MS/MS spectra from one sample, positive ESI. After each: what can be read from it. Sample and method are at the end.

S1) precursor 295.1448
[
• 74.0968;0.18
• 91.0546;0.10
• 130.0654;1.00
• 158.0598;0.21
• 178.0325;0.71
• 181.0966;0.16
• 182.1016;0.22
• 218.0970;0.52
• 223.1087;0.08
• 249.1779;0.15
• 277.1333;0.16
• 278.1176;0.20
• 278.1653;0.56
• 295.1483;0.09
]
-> Composition C18H19N2O2+; not identified further. Likely class: Indoles and derivatives. (p = 0.97). Retention 2.4 min.
Peaks:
278.1176 = C18H16NO2+ (loss of NH3)
277.1333 = C18H17N2O+ (loss of H2O)
218.0970 = C16H12N+ (loss of C2H7NO2)
181.0966 = C9H13N2O2+
158.0598 = C10H8NO+
130.0654 = C9H8N+
91.0546 = C7H7+
74.0968 = C4H12N+

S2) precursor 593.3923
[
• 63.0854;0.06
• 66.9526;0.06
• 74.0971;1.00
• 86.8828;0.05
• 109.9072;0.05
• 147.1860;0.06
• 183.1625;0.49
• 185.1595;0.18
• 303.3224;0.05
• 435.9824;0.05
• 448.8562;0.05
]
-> Unknown. Retention 2.5 min.

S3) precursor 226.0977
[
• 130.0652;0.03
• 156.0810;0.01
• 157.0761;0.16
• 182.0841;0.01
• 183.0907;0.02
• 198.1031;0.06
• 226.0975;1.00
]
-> Likely formula C13H11N3O ([M+H]+, ion C13H12N3O+). (p = 0.93). Retention 2.5 min.
Peaks:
226.0975 = C13H12N3O+ precursor
198.1031 = C12H12N3+ (loss of CO)
157.0761 = C10H9N2+ (loss of C3H3NO)
156.0810 = C11H10N+ (loss of C2H2N2O)
130.0652 = C9H8N+ (loss of C4H4N2O)
Possible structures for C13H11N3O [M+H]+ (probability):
5-[(Z)-indol-3-ylidenemethyl]-2-methyl-1H-imidazol-4-ol, Cc1nc(O)c(C=C2C=Nc3ccccc32)[nH]1 0.48
5-(indol-2-ylidenemethyl)-2-methyl-1H-imidazol-4-ol, Cc1nc(O)c(C=C2C=c3ccccc3=N2)[nH]1 0.18
not listed 0.34

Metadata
Organism: Bacillus subtilis
Treatment: untreated control
Title: ChemProp2-Xenobiotic Metabolism
Repository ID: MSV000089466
